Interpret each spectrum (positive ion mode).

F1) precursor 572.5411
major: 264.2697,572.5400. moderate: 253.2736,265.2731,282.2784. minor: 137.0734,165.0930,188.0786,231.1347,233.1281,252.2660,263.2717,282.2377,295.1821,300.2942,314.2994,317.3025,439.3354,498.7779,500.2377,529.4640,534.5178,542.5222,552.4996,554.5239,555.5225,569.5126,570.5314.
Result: The ion is C38H70NO2+. (p = 0.91). Retention time: 608 s.
Peak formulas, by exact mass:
- 264.2697 = C18H34N+
- 572.5400 = C38H70NO2+ (precursor)

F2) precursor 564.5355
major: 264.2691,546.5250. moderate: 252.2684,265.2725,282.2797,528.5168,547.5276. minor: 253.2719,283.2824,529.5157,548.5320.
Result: Lipid: Cer 18:1;O2/18:1 (C36H69NO3, [M+H]+). Retention time: 598 s.
Peak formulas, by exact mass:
- 252.2684 = C17H34N+
- 264.2691 = C18H34N+
- 282.2797 = C18H36NO+
- 528.5168 = C36H66NO+ (loss of 2 H2O)
- 546.5250 = C36H68NO2+ (loss of H2O)

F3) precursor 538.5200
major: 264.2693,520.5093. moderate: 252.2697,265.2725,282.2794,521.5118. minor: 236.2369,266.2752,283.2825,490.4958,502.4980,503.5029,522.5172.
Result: Fragments are those of a ceramide. Mass fits Cer 18:1;O2/16:0, C34H67NO3, as [M+H]+. Double-bond positions are not determined. Retention time: 597 s.
Peak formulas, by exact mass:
- 252.2697 = C17H34N+
- 264.2693 = C18H34N+
- 282.2794 = C18H36NO+
- 502.4980 = C34H64NO+ (loss of 2 H2O)
- 520.5093 = C34H66NO2+ (loss of H2O)

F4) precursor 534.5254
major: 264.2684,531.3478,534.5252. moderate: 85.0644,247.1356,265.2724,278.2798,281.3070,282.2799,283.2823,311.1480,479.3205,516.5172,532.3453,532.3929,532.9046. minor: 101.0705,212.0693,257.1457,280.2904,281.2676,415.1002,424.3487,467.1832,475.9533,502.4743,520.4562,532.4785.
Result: Head-group and chain ions give ceramide: Cer 18:1;O2/17:0, C35H69NO3, [M+H-H2O]+. Double-bond positions are not determined. Retention time: 610 s.
Peak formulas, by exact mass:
- 85.0644 = C5H9O+
- 264.2684 = C18H34N+
- 282.2799 = C18H36NO+
- 502.4743 = C34H62O2+•
- 534.5252 = C35H68NO2+ (precursor)

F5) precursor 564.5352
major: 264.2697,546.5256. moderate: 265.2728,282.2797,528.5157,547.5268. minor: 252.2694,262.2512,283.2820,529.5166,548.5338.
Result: ceramide; Cer 18:1;O2/18:1; C36H69NO3; [M+H]+. Double-bond positions are not determined. Retention time: 600 s.
Peak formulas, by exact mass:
- 252.2694 = C17H34N+
- 264.2697 = C18H34N+
- 282.2797 = C18H36NO+
- 528.5157 = C36H66NO+ (loss of 2 H2O)
- 546.5256 = C36H68NO2+ (loss of H2O)

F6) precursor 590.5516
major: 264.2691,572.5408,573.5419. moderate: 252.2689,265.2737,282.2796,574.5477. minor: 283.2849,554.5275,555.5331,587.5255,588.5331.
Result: Cer 18:1;O2/20:2, C38H71NO3, [M+H]+; ceramide by its class-specific fragments. Double-bond positions are not determined. Retention time: 607 s.
Peak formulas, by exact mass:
- 252.2689 = C17H34N+
- 264.2691 = C18H34N+
- 282.2796 = C18H36NO+
- 572.5408 = C38H70NO2+ (loss of H2O)

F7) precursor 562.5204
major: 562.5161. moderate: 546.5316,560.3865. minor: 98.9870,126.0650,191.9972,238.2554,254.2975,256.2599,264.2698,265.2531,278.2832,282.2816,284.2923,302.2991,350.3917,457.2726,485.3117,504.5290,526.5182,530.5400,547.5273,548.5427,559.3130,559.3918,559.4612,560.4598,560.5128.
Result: Cer 36:3;O2, C36H67NO3, [M+H]+; ceramide by its class-specific fragments. Only the total of carbons and double bonds is known. Retention time: 613 s.
Peak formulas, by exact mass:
- 264.2698 = C18H34N+
- 265.2531 = C18H33O+
- 562.5161 = C36H68NO3+ (precursor)

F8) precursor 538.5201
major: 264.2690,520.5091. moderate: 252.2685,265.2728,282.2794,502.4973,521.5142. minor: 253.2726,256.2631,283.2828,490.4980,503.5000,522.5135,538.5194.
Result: Level 3: Cer 18:1;O2/16:0 | C34H67NO3 | [M+H]+. Double-bond positions are not determined. Retention time: 595 s.
Peak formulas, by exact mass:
- 252.2685 = C17H34N+
- 264.2690 = C18H34N+
- 282.2794 = C18H36NO+
- 502.4973 = C34H64NO+ (loss of 2 H2O)
- 520.5091 = C34H66NO2+ (loss of H2O)
- 538.5194 = C34H68NO3+ (precursor)

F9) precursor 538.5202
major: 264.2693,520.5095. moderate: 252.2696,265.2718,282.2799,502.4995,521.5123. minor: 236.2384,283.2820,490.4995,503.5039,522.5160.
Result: Level 3: Cer 18:1;O2/16:0 | C34H67NO3 | [M+H]+. Double-bond positions are not determined. Retention time: 596 s.
Peak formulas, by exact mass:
- 252.2696 = C17H34N+
- 264.2693 = C18H34N+
- 282.2799 = C18H36NO+
- 502.4995 = C34H64NO+ (loss of 2 H2O)
- 520.5095 = C34H66NO2+ (loss of H2O)

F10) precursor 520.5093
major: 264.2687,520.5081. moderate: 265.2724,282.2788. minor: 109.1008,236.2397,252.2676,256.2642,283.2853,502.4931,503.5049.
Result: The ion is C34H66NO2+. Class: Sphingolipids. (p = 1.00). Retention time: 595 s.
Peak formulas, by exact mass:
- 256.2642 = C16H34NO+
- 264.2687 = C18H34N+
- 282.2788 = C18H36NO+
- 520.5081 = C34H66NO2+ (precursor)

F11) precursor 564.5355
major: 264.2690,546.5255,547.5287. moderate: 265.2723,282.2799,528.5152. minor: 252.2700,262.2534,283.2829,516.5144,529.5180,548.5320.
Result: ceramide; Cer 18:1;O2/18:1; C36H69NO3; [M+H]+. Double-bond positions are not determined. Retention time: 599 s.
Peak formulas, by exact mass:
- 252.2700 = C17H34N+
- 264.2690 = C18H34N+
- 282.2799 = C18H36NO+
- 528.5152 = C36H66NO+ (loss of 2 H2O)
- 546.5255 = C36H68NO2+ (loss of H2O)

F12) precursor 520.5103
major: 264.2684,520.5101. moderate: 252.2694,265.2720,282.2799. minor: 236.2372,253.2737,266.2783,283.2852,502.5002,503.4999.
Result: The ion is C34H66NO2+. Class: Sphingolipids. (p = 1.00). Retention time: 596 s.
Peak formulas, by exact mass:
- 236.2372 = C16H30N+
- 252.2694 = C17H34N+
- 264.2684 = C18H34N+
- 282.2799 = C18H36NO+
- 502.5002 = C34H64NO+ (loss of H2O)
- 520.5101 = C34H66NO2+ (precursor)

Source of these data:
Source: Homo sapiens
MS platform: maXis
Study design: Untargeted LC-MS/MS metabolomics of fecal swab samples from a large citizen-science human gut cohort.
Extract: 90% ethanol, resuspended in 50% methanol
Material: feces
Clinical group: unhealthy (not otherwise specified)
Project: AmericanGut3K dataset
Accession: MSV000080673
